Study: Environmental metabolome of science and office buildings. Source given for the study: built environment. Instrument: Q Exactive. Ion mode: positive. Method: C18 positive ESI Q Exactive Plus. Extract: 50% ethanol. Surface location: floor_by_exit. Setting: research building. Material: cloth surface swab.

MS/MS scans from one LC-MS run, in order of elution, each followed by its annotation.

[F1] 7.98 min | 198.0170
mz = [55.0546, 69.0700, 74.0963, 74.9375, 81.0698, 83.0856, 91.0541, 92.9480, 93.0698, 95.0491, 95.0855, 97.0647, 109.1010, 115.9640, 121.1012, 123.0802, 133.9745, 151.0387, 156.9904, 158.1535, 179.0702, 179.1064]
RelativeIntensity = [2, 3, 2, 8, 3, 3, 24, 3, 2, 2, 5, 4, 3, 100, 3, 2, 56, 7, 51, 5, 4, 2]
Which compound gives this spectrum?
Unknown.

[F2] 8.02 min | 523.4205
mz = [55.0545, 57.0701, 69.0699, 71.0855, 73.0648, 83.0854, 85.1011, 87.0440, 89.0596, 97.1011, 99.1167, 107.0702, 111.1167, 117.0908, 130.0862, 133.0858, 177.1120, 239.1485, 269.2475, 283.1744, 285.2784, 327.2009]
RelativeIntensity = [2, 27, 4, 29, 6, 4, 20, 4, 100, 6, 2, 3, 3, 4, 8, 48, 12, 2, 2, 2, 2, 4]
ion = ["", "C4H9+", "", "C5H11+", "C4H9O+", "C6H11+", "C6H13+", "C4H7O2+", "", "C7H13+", "", "", "", "", "", "", "", "", "", "", "", ""]
Identity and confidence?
Likely formula C28H58O8 ([M+H]+, ion C28H59O8+). Likely class: Organooxygen compounds.
Candidates for C28H58O8 [M+H]+, with the chance of each: CCCCCCCCCCCCCCOCCOCCOCCOCCOCCOCCOCCO 0.48; CCCCCCCCCCCC(C)COCCOCCOCCOCCOCCOCCOCCO (in silico) 0.03; other 0.49

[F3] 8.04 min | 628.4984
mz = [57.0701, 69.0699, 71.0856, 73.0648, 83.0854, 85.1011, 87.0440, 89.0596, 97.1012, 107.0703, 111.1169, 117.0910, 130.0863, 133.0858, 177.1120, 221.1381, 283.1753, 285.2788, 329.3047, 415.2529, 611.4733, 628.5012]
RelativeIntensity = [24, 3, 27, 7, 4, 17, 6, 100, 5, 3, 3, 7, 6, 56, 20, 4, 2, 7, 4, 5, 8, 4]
ion = ["C4H9+", "", "C5H11+", "C4H9O+", "", "C6H13+", "C4H7O2+", "C4H9O2+", "C7H13+", "", "", "C6H13O2+", "", "C6H13O3+", "C8H17O4+", "C10H21O5+", "", "C18H37O2+", "C20H41O3+", "C18H39O10+", "C32H67O10+ (NH3 lost)", "precursor"]
Which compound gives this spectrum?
The ion is C32H70NO10+.

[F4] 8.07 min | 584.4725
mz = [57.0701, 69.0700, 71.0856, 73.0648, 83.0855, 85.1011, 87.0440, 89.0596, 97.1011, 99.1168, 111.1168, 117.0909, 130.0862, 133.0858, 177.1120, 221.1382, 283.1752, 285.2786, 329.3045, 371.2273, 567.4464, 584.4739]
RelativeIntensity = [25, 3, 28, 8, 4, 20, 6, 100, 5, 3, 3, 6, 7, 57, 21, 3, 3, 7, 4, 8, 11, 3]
ion = ["C4H9+", "", "C5H11+", "C4H9O+", "", "C6H13+", "C4H7O2+", "C4H9O2+", "C7H13+", "", "", "C6H13O2+", "", "C6H13O3+", "C8H17O4+", "", "", "C18H37O2+", "", "C16H35O9+", "C30H63O9+ (NH3 lost)", "precursor"]
Best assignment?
The ion is C30H66NO9+. Likely class: Organooxygen compounds.

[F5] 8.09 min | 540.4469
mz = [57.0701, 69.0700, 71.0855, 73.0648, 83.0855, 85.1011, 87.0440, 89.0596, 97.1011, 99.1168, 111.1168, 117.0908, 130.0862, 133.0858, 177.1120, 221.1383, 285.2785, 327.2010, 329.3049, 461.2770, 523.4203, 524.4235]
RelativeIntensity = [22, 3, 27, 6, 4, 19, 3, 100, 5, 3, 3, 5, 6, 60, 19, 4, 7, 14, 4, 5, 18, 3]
ion = ["C4H9+", "", "C5H11+", "C4H9O+", "C6H11+", "C6H13+", "", "", "C7H13+", "", "", "C6H13O2+", "", "", "", "", "C18H37O2+", "C14H31O8+", "", "", "C28H59O8+ (NH3 lost)", ""]
Which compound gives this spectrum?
Likely formula C28H58O8 ([M+NH4]+, ion C28H62NO8+). Likely class: Organooxygen compounds.
Candidates for C28H58O8 [M+NH4]+, with the chance of each: CCCCCCCCCCCCCCOCCOCCOCCOCCOCCOCCOCCO 0.48; other 0.52

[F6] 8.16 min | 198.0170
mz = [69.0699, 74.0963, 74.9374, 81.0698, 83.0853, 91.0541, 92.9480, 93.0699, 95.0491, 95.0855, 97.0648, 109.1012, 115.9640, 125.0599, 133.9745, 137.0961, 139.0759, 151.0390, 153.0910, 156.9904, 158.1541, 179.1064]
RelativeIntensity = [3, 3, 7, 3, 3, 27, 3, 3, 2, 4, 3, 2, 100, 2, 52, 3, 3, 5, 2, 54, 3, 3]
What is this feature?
No annotation.

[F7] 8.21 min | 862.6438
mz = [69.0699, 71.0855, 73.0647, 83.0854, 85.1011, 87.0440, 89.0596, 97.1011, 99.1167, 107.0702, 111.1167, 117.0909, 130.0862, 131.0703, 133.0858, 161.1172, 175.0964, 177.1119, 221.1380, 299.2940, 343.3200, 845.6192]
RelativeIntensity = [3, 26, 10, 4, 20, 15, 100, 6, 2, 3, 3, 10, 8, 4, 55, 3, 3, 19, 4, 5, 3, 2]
ion = ["", "C5H11+", "C4H9O+", "C6H11+", "C6H13+", "C4H7O2+", "C4H9O2+", "C7H13+", "", "", "", "C6H13O2+", "", "C6H11O3+", "C6H13O3+", "", "", "C8H17O4+", "C10H21O5+", "C19H39O2+", "", ""]
Annotation?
Likely formula C43H88O15 ([M+NH4]+, ion C43H92NO15+).
Candidates for C43H88O15 [M+NH4]+, with the chance of each: CCCCCCCCCCCCCCCOCCOCCOCCOCCOCCOCCOCCOCCOCCOCCOCCOCCOCCOCCO 0.30; other 0.70

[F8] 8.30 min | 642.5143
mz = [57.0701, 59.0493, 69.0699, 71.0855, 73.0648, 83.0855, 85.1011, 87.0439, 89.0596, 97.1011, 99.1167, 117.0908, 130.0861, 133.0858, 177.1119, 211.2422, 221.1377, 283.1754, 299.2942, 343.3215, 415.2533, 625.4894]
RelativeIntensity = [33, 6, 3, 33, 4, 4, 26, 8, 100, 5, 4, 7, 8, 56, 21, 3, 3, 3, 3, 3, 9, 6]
ion = ["C4H9+", "C3H7O+", "", "C5H11+", "C4H9O+", "C6H11+", "C6H13+", "C4H7O2+", "C4H9O2+", "C7H13+", "", "C6H13O2+", "", "C6H13O3+", "C8H17O4+", "", "", "", "", "", "C18H39O10+", "C33H69O10+ (NH3 lost)"]
What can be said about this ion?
The ion is C33H72NO10+. Likely class: Organooxygen compounds.

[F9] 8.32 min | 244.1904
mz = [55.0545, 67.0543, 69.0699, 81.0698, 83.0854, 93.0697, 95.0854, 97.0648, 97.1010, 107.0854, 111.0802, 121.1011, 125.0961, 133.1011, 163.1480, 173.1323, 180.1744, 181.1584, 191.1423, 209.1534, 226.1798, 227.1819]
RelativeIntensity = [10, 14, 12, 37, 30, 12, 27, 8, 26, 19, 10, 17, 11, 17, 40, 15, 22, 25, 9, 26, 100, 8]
ion = ["C4H7+ (C9H19NO3 lost)", "C5H7+ (C8H19NO3 lost)", "C5H9+ (C8H17NO3 lost)", "C6H9+ (C7H17NO3 lost)", "C6H11+ (C7H15NO3 lost)", "C7H9+ (C6H17NO3 lost)", "C7H11+ (C6H15NO3 lost)", "C6H9O+ (C7H17NO2 lost)", "C7H13+ (C6H13NO3 lost)", "C8H11+ (C5H15NO3 lost)", "C7H11O+ (C6H15NO2 lost)", "C9H13+ (C4H13NO3 lost)", "C8H13O+ (C5H13NO2 lost)", "C10H13+ (C3H13NO3 lost)", "C12H19+ (CH7NO3 lost)", "C13H17+ (H9NO3 lost)", "C12H22N+ (CH2O2 + H2O lost)", "C12H21O+ (CH5NO2 lost)", "C13H19O+ (2 H2O + NH3 lost)", "C13H21O2+ (H2O + NH3 lost)", "C13H24NO2+ (H2O lost)", ""]
Which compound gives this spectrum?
The ion is C13H26NO3+.

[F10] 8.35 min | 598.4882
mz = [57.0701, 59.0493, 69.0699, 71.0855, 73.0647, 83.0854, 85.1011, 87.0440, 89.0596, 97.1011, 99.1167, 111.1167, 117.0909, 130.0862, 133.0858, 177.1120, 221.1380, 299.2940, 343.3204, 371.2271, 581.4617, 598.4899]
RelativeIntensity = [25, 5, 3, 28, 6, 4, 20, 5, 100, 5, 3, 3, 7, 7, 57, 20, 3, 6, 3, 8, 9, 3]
ion = ["C4H9+", "C3H7O+", "", "C5H11+", "C4H9O+", "C6H11+", "C6H13+", "C4H7O2+", "", "C7H13+", "", "", "C6H13O2+", "", "", "", "", "C19H39O2+", "", "C16H35O9+", "C31H65O9+ (NH3 lost)", "precursor"]
What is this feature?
The ion is C31H68NO9+. Likely class: Organooxygen compounds.

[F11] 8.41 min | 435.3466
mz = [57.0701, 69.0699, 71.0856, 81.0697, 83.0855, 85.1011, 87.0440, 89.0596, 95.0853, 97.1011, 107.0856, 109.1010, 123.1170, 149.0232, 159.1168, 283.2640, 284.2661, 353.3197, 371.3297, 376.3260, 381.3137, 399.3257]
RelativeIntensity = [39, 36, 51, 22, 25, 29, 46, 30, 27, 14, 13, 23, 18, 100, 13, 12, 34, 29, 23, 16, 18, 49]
ion = ["C4H9+", "C5H9+", "C5H11+", "C6H9+", "C6H11+", "C6H13+", "C4H7O2+", "", "C7H11+", "C7H13+", "C8H11+", "C8H13+", "C9H15+", "C8H5O3+", "C12H15+", "", "", "C26H41+ (CH6O4 lost)", "C26H43O+ (CH2O2 + H2O lost)", "", "C27H41O+ (3 H2O lost)", "C27H43O2+ (2 H2O lost)"]
Annotation?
Likely formula C27H46O4 ([M+H]+, ion C27H47O4+).

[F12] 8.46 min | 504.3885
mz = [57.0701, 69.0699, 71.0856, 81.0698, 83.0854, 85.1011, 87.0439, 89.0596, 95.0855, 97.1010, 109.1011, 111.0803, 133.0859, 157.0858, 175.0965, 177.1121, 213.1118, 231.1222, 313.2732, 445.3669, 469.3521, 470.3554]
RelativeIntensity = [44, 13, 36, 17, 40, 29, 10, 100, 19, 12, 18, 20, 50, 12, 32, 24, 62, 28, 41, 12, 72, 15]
ion = ["C4H9+", "C5H9+", "C5H11+", "C6H9+", "C6H11+", "C6H13+", "C4H7O2+", "", "C7H11+", "C7H13+", "C8H13+", "C7H11O+", "", "C8H13O3+", "C8H15O4+", "", "C11H17O4+", "C11H19O5+", "C19H37O3+ (C8H17NO4 lost)", "", "C27H49O6+ (H2O + NH3 lost)", ""]
What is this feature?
Tentative composition C27H54NO7+.
